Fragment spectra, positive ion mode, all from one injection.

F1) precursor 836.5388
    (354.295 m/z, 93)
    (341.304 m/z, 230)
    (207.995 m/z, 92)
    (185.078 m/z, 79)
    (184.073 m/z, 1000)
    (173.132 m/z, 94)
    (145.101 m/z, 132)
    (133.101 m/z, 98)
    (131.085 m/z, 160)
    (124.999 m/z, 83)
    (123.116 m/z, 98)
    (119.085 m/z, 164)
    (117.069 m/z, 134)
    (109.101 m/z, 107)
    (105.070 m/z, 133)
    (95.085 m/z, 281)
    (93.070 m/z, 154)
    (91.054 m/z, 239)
Lipid PS 40:6 (C46H78NO10P, [M+H]+); chains and positions are not fixed. Estimated probability 0.94. RT = 3677 s.
Peaks:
- 91.054 = C7H7+
- 93.070 = C7H9+
- 95.085 = C7H11+
- 105.070 = C8H9+
- 109.101 = C8H13+
- 117.069 = C9H9+
- 119.085 = C9H11+
- 123.116 = C9H15+
- 124.999 = C2H6O4P+
- 131.085 = C10H11+
- 133.101 = C10H13+
- 145.101 = C11H13+
- 173.132 = C13H17+
- 184.073 = C5H15NO4P+
- 341.304 = C21H41O3+

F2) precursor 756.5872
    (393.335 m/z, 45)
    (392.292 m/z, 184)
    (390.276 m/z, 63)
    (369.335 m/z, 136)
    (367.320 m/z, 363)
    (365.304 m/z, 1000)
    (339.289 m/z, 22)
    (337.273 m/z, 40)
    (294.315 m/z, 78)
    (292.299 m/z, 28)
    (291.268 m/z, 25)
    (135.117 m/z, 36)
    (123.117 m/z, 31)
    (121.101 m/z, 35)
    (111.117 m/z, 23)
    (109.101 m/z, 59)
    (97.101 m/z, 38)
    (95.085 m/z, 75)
The ion is C43H83NO7P+. Class: Glycerophospholipids. Estimated probability 1.00. RT = 3655 s.
Peaks:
- 95.085 = C7H11+
- 109.101 = C8H13+
- 294.315 = C20H40N+
- 365.304 = C23H41O3+
- 367.320 = C23H43O3+
- 369.335 = C23H45O3+
- 390.276 = C20H41NO4P+
- 392.292 = C20H43NO4P+
- 393.335 = C25H45O3+

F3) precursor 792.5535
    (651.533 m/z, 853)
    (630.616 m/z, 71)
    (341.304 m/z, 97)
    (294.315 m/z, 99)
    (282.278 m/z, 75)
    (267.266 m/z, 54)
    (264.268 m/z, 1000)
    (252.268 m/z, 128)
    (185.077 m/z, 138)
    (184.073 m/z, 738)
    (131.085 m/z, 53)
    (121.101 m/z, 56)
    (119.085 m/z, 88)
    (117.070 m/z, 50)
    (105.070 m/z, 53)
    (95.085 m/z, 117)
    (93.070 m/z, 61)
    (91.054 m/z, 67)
The ion is C45H79NO8P+. Class: Glycerophospholipids. Estimated probability 1.00. RT = 3791 s.
Peaks:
- 91.054 = C7H7+
- 93.070 = C7H9+
- 95.085 = C7H11+
- 105.070 = C8H9+
- 117.070 = C9H9+
- 119.085 = C9H11+
- 121.101 = C9H13+
- 131.085 = C10H11+
- 184.073 = C5H15NO4P+
- 252.268 = C17H34N+
- 264.268 = C18H34N+
- 282.278 = C18H36NO+
- 294.315 = C20H40N+
- 341.304 = C21H41O3+
- 651.533 = C43H71O4+ loss of C2H8NO4P

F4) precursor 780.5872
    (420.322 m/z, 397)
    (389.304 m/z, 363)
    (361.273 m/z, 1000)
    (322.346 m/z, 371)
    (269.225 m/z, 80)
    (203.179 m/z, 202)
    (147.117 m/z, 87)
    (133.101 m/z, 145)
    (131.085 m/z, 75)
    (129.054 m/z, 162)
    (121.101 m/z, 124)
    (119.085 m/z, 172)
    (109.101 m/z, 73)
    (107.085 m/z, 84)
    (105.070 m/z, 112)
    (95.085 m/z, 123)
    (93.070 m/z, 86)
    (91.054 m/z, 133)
The ion is C45H83NO7P+. Class: Glycerophospholipids. Estimated probability 1.00. RT = 3642 s.
Peaks:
- 91.054 = C7H7+
- 93.070 = C7H9+
- 95.085 = C7H11+
- 105.070 = C8H9+
- 107.085 = C8H11+
- 109.101 = C8H13+
- 119.085 = C9H11+
- 121.101 = C9H13+
- 129.054 = C6H9O3+
- 131.085 = C10H11+
- 133.101 = C10H13+
- 147.117 = C11H15+
- 203.179 = C15H23+
- 269.225 = C20H29+
- 322.346 = C22H44N+
- 361.273 = C23H37O3+
- 389.304 = C25H41O3+
- 420.322 = C22H47NO4P+

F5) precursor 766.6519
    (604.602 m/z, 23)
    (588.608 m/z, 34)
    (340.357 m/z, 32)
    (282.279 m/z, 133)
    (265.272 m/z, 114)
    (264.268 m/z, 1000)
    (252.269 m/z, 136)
C46H88NO7+; most likely C46H89NO8 as [M+H-H2O]+. No structure assigned. Class: Sphingolipids. Estimated probability 0.99. RT = 3664 s.
Peaks:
- 252.269 = C17H34N+
- 264.268 = C18H34N+
- 282.279 = C18H36NO+

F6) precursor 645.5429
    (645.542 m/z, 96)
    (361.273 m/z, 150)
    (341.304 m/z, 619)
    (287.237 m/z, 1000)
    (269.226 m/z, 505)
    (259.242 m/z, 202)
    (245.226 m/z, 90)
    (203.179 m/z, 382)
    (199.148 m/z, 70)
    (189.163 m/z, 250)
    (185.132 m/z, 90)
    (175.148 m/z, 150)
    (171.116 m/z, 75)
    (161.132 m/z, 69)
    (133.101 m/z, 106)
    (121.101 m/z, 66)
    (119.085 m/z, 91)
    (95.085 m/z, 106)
C41H73O5+; most likely C41H72O5 as [M+H]+. No structure assigned. Class: Glycerolipids. Estimated probability 1.00. RT = 3690 s.
Peaks:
- 95.085 = C7H11+
- 119.085 = C9H11+
- 121.101 = C9H13+
- 133.101 = C10H13+
- 161.132 = C12H17+
- 171.116 = C13H15+
- 175.148 = C13H19+
- 185.132 = C14H17+
- 189.163 = C14H21+
- 199.148 = C15H19+
- 203.179 = C15H23+
- 245.226 = C18H29+
- 259.242 = C19H31+
- 269.226 = C20H29+
- 287.237 = C20H31O+
- 341.304 = C21H41O3+
- 361.273 = C23H37O3+
- 645.542 = precursor

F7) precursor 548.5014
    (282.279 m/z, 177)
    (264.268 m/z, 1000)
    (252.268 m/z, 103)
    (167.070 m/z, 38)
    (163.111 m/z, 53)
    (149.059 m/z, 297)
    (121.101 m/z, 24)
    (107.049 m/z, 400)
Fragments are those of a ceramide. Mass fits Cer 18:1;O2/17:2, C35H65NO3, as [M+H]+. RT = 3716 s.
Peaks:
- 107.049 = C7H7O+
- 149.059 = C9H9O2+
- 163.111 = C11H15O+
- 252.268 = C17H34N+
- 264.268 = C18H34N+
- 282.279 = C18H36NO+

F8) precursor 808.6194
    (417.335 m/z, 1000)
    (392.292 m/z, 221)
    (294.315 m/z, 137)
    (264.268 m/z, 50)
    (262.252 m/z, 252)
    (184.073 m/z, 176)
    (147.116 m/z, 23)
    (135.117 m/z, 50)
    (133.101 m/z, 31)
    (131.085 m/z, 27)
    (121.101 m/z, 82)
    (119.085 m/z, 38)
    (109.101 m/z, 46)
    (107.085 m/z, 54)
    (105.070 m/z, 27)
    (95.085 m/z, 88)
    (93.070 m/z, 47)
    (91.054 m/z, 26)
The ion is C47H87NO7P+. Class: Glycerophospholipids. Estimated probability 0.98. RT = 3702 s.
Peaks:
- 93.070 = C7H9+
- 95.085 = C7H11+
- 107.085 = C8H11+
- 109.101 = C8H13+
- 121.101 = C9H13+
- 135.117 = C10H15+
- 184.073 = C5H15NO4P+
- 262.252 = C18H32N+
- 264.268 = C18H34N+
- 294.315 = C20H40N+
- 392.292 = C20H43NO4P+
- 417.335 = C27H45O3+

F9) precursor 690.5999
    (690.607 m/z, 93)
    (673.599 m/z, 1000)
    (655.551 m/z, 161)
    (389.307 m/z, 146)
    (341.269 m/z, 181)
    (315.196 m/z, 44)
The ion is C43H80NO5+. Class: Glycerolipids. Estimated probability 0.98. RT = 3794 s.
Peaks:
- 315.196 = C20H27O3+
- 341.269 = C20H37O4+
- 673.599 = C43H79NO4+•
- 690.607 = precursor

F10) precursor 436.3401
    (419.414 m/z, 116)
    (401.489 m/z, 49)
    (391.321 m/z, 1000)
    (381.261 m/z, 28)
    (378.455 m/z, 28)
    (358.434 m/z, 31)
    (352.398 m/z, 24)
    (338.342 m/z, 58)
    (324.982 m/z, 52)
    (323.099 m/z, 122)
The ion is C26H46NO4+. Estimated probability 0.90. RT = 3790 s.
Candidates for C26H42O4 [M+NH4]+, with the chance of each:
- Maxacalcitol, C=C1C(=CC=C2CCCC3(C)C2CCC3C(C)OCCC(C)(C)O)CC(O)CC1O (0.30)
- CC(C)(C)CCCCCCc1cc(CCCCCCC2(OC=O)CC2)cc(O)c1O (0.03)
- something else (0.67)
Peaks:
- 338.342 = C22H44NO+ loss of C4H2O3
- 391.321 = C25H43O3+ loss of CH3NO

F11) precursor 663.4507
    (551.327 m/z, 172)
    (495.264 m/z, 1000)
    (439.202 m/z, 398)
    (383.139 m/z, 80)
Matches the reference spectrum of Tris(2,4-di-tert-butylphenyl)phosphate. Formula C42H63O4P, ion [M+H]+, structure CC(C)(C)c1ccc(OP(=O)(Oc2ccc(C(C)(C)C)cc2C(C)(C)C)Oc2ccc(C(C)(C)C)cc2C(C)(C)C)c(C(C)(C)C)c1. Compound class: Organic acids and derivatives > Organic phosphoric acids and derivatives. RT = 3649 s.
Peaks:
- 383.139 = C22H24O4P+
- 439.202 = C26H32O4P+
- 495.264 = C30H40O4P+ loss of C12H24
- 551.327 = C34H48O4P+ loss of C8H16

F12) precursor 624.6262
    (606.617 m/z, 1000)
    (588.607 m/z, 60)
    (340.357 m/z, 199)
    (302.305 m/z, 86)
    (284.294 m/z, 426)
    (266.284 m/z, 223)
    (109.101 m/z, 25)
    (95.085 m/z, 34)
C40H82NO3+; most likely C40H81NO3 as [M+H]+. No structure assigned. Class: Sphingolipids. Estimated probability 1.00. RT = 3721 s.
Peaks:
- 266.284 = C18H36N+
- 284.294 = C18H38NO+
- 302.305 = C18H40NO2+
- 340.357 = C22H46NO+
- 588.607 = C40H78NO+ loss of 2 H2O
- 606.617 = C40H80NO2+ loss of H2O

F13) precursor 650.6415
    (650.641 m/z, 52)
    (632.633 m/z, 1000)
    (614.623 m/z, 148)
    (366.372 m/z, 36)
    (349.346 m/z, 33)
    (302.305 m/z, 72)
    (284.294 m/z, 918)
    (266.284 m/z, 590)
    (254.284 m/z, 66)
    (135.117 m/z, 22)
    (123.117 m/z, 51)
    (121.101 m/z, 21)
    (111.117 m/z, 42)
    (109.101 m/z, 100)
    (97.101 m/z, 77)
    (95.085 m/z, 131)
C42H84NO3+; most likely C42H83NO3 as [M+H]+. No structure assigned. Class: Sphingolipids. Estimated probability 0.99. RT = 3718 s.
Peaks:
- 95.085 = C7H11+
- 97.101 = C7H13+
- 109.101 = C8H13+
- 111.117 = C8H15+
- 123.117 = C9H15+
- 254.284 = C17H36N+
- 266.284 = C18H36N+
- 284.294 = C18H38NO+
- 302.305 = C18H40NO2+
- 614.623 = C42H80NO+ loss of 2 H2O
- 632.633 = C42H82NO2+ loss of H2O
- 650.641 = precursor

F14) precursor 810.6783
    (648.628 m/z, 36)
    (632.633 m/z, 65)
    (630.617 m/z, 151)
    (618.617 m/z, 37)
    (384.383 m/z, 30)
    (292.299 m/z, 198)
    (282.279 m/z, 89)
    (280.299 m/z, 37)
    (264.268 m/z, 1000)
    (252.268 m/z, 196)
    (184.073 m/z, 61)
hexosylceramide; HexCer 18:1;O2/24:1; C48H91NO8; [M+H]+. RT = 3760 s.
Peaks:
- 252.268 = C17H34N+
- 264.268 = C18H34N+
- 282.279 = C18H36NO+
- 292.299 = C20H38N+
- 630.617 = C42H80NO2+ loss of C6H12O6
- 632.633 = C42H82NO2+ loss of C6H10O6

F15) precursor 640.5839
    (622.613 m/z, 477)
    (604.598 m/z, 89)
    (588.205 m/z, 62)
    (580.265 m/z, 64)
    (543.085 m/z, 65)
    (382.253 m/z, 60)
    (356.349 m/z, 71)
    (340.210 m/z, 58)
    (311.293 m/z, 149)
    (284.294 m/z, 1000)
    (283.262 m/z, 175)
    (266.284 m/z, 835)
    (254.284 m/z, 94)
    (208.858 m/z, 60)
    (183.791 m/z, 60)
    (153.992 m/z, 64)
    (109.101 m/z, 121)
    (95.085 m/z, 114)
The ion is C39H78NO5+. Class: Glycerolipids. Estimated probability 0.98. RT = 3668 s.
Peaks:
- 95.085 = C7H11+
- 109.101 = C8H13+
- 254.284 = C17H36N+
- 266.284 = C18H36N+
- 283.262 = C18H35O2+
- 284.294 = C18H38NO+
- 311.293 = C20H39O2+

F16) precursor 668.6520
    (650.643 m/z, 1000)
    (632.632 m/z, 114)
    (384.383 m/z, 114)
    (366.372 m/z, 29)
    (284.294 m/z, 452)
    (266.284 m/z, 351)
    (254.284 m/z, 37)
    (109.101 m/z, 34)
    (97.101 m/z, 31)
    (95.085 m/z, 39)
C42H86NO4+; most likely C42H85NO4 as [M+H]+. No structure assigned. Class: Sphingolipids. Estimated probability 1.00. RT = 3811 s.
Peaks:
- 266.284 = C18H36N+
- 284.294 = C18H38NO+
- 384.383 = C24H50NO2+
- 632.632 = C42H82NO2+ loss of 2 H2O
- 650.643 = C42H84NO3+ loss of H2O

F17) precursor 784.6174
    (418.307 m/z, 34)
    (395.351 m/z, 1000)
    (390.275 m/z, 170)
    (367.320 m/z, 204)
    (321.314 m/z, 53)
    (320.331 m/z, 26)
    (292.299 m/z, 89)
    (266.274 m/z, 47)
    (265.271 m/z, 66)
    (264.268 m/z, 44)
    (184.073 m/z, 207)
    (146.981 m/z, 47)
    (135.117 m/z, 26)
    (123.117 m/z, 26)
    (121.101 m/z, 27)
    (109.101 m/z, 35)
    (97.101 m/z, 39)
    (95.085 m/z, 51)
C45H87NO7P+; most likely C45H86NO7P as [M+H]+. No structure assigned. Class: Glycerophospholipids. Estimated probability 0.97. RT = 3747 s.
Peaks:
- 95.085 = C7H11+
- 184.073 = C5H15NO4P+
- 264.268 = C18H34N+
- 292.299 = C20H38N+
- 321.314 = C22H41O+
- 367.320 = C23H43O3+
- 390.275 = C20H41NO4P+
- 395.351 = C25H47O3+

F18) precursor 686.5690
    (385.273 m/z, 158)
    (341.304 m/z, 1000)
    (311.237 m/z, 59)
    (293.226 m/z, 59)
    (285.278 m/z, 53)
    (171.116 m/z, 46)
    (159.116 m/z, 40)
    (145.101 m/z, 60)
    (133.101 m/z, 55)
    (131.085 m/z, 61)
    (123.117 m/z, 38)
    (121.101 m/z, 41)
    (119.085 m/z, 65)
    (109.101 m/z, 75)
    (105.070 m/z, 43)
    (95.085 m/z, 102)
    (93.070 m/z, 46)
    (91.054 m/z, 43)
DG 18:0_22:6, C43H72O5, [M+NH4]+ (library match). Compound class: diacylglycerol. RT = 3653 s.
Peaks:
- 91.054 = C7H7+
- 93.070 = C7H9+
- 95.085 = C7H11+
- 105.070 = C8H9+
- 109.101 = C8H13+
- 119.085 = C9H11+
- 121.101 = C9H13+
- 123.117 = C9H15+
- 131.085 = C10H11+
- 133.101 = C10H13+
- 145.101 = C11H13+
- 159.116 = C12H15+
- 171.116 = C13H15+
- 285.278 = C18H37O2+
- 293.226 = C22H29+
- 311.237 = C22H31O+
- 341.304 = C21H41O3+
- 385.273 = C25H37O3+

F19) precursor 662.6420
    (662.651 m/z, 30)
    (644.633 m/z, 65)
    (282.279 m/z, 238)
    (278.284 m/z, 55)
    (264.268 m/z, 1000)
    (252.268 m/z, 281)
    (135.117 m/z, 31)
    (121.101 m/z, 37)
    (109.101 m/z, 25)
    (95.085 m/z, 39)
Level 3: Cer 18:1;O2/25:1 | C43H83NO3 | [M+H]+. RT = 3833 s.
Peaks:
- 252.268 = C17H34N+
- 264.268 = C18H34N+
- 278.284 = C19H36N+
- 282.279 = C18H36NO+
- 644.633 = C43H82NO2+ loss of H2O
- 662.651 = precursor

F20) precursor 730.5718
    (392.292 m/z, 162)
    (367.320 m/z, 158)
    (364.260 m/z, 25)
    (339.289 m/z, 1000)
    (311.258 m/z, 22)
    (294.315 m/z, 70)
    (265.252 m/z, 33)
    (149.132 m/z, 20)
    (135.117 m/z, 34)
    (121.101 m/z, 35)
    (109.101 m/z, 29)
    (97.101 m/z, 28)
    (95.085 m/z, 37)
The ion is C41H81NO7P+. Class: Glycerophospholipids. Estimated probability 0.99. RT = 3643 s.
Peaks:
- 294.315 = C20H40N+
- 339.289 = C21H39O3+
- 367.320 = C23H43O3+
- 392.292 = C20H43NO4P+

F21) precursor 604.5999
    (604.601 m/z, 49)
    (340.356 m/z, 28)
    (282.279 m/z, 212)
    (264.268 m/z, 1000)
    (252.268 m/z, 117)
Fragments are those of a ceramide. Mass fits Cer 18:1;O2/22:0, C40H79NO3, as [M+H-H2O]+. Double-bond positions are not determined. RT = 3670 s.
Peaks:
- 252.268 = C17H34N+
- 264.268 = C18H34N+
- 282.279 = C18H36NO+
- 604.601 = precursor

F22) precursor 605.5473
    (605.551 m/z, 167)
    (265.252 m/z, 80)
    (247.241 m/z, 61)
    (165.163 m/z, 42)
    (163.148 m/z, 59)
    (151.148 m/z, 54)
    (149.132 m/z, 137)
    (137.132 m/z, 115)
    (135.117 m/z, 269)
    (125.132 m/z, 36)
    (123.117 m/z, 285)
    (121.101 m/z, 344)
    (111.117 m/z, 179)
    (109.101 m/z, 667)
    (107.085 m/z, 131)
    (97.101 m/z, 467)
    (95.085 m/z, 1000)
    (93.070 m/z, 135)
C39H73O4+; most likely C39H74O5 as [M+H-H2O]+. No structure assigned. Class: Glycerolipids. Estimated probability 0.95. RT = 3808 s.
Peaks:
- 93.070 = C7H9+
- 95.085 = C7H11+
- 97.101 = C7H13+
- 107.085 = C8H11+
- 109.101 = C8H13+
- 111.117 = C8H15+
- 121.101 = C9H13+
- 123.117 = C9H15+
- 135.117 = C10H15+
- 137.132 = C10H17+
- 149.132 = C11H17+
- 151.148 = C11H19+
- 163.148 = C12H19+
- 165.163 = C12H21+
- 247.241 = C18H31+
- 265.252 = C18H33O+
- 605.551 = precursor

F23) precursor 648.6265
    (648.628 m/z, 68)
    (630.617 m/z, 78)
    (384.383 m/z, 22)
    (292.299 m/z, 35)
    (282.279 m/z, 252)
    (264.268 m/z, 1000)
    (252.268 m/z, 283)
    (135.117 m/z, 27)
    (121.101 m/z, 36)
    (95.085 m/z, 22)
Cer 18:1;O2/24:1, C42H81NO3, [M+H]+; ceramide by its class-specific fragments. RT = 3763 s.
Peaks:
- 252.268 = C17H34N+
- 264.268 = C18H34N+
- 282.279 = C18H36NO+
- 630.617 = C42H80NO2+ loss of H2O
- 648.628 = precursor

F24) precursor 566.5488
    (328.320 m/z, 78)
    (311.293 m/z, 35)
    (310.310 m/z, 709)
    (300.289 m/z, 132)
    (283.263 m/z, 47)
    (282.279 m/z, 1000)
C36H72NO3+; most likely C36H71NO3 as [M+H]+. No structure assigned. Class: Fatty Acyls. Estimated probability 0.99. RT = 3695 s.
Candidates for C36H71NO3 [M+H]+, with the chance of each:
- N-hexadecanoyl-N-(2-hydroxyethyl)octadecanamide, CCCCCCCCCCCCCCCCCC(=O)N(CCO)C(=O)CCCCCCCCCCCCCCC (0.06)
- CCCCCCCCCCCCCCCCCC(=O)NCCOC(=O)CCCCCCCCCCCCCCC (in silico) (0.03)
- CCCCCCCCCCCCCCCCCC(=O)OCCNC(=O)CCCCCCCCCCCCCCC (in silico) (0.03)
- something else (0.88)
Peaks:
- 282.279 = C18H36NO+
- 283.263 = C18H35O2+
- 300.289 = C18H38NO2+
- 310.310 = C20H40NO+
- 328.320 = C20H42NO2+

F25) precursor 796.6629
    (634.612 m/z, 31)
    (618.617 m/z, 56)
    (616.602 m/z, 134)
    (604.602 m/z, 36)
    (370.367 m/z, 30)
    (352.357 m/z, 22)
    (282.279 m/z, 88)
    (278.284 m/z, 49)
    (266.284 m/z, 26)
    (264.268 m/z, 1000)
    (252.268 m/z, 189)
Lipid: HexCer 18:1;O2/23:1 (C47H89NO8, [M+H]+). Double-bond positions are not determined. RT = 3693 s.
Peaks:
- 252.268 = C17H34N+
- 264.268 = C18H34N+
- 278.284 = C19H36N+
- 282.279 = C18H36NO+
- 616.602 = C41H78NO2+ loss of C6H12O6
- 618.617 = C41H80NO2+ loss of C6H10O6

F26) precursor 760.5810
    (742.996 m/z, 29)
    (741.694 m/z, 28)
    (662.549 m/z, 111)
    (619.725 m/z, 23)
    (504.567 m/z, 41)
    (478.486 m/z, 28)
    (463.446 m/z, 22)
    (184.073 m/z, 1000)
[M+H]+ of PC 34:1, C42H82NO8P (rule-based lipid annotation). RT = 3630 s.
Peaks:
- 184.073 = C5H15NO4P+
- 662.549 = C37H77NO6P+ loss of C5H6O2

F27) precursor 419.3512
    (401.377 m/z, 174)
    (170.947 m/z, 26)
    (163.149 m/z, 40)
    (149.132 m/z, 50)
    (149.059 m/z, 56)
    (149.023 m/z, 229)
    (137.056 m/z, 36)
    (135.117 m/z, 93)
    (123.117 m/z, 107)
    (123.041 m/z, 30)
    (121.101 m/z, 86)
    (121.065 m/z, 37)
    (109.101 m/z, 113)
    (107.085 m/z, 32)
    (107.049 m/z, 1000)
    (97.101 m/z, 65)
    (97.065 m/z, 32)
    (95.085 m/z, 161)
C27H47O3+; most likely C27H46O3 as [M+H]+. No structure assigned. Estimated probability 0.98. RT = 3729 s.
Candidates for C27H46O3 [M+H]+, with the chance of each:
- octadecyl 3-(4-hydroxyphenyl)propanoate, CCCCCCCCCCCCCCCCCCOC(=O)CCc1ccc(O)cc1 (0.33)
- 21-(4-hydroxyphenyl)henicosanoic acid, O=C(O)CCCCCCCCCCCCCCCCCCCCc1ccc(O)cc1 (0.03)
- 3-(4-octadecoxyphenyl)propanoic acid, CCCCCCCCCCCCCCCCCCOc1ccc(CCC(=O)O)cc1 (0.03)
- something else (0.61)
Peaks:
- 95.085 = C7H11+
- 97.101 = C7H13+
- 107.049 = C7H7O+
- 109.101 = C8H13+
- 121.101 = C9H13+
- 123.117 = C9H15+
- 135.117 = C10H15+
- 149.059 = C9H9O2+
- 149.132 = C11H17+
- 163.149 = C12H19+

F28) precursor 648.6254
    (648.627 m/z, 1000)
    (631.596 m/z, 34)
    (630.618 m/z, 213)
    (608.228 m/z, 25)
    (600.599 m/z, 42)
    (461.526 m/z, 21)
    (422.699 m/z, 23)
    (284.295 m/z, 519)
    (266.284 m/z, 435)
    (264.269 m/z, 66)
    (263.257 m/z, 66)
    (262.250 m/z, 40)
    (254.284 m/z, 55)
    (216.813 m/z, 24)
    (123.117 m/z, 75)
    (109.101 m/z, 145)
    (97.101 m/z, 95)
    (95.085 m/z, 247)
C42H82NO3+; most likely C42H81NO3 as [M+H]+. No structure assigned. Class: Sphingolipids. Estimated probability 0.91. RT = 3674 s.
Peaks:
- 95.085 = C7H11+
- 97.101 = C7H13+
- 109.101 = C8H13+
- 123.117 = C9H15+
- 254.284 = C17H36N+
- 264.269 = C18H34N+
- 266.284 = C18H36N+
- 284.295 = C18H38NO+
- 630.618 = C42H80NO2+ loss of H2O
- 648.627 = precursor

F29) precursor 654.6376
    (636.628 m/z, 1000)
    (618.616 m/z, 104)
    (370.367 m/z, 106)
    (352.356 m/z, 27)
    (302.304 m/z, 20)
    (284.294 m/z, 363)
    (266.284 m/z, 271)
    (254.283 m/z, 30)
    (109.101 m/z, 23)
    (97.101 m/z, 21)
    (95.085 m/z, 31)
C41H84NO4+; most likely C41H83NO4 as [M+H]+. No structure assigned. Class: Sphingolipids. Estimated probability 1.00. RT = 3752 s.
Peaks:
- 266.284 = C18H36N+
- 284.294 = C18H38NO+
- 370.367 = C23H48NO2+
- 618.616 = C41H80NO2+ loss of 2 H2O
- 636.628 = C41H82NO3+ loss of H2O

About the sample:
Sample origin: Mus musculus
Acquired on: LTQ Orbitrap Velos
This injection: treatment: West Nile virus E218A mutant; extract: MPLEx chloroform/methanol, lipid phase; method: LC-MS/MS lipidomics, positive mode, C18 150 mm; strain: C57BL/6J; time: 4 days; material: brain cortex
Dataset: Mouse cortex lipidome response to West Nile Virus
Keywords: omics, lipidomics, WNV
Accession: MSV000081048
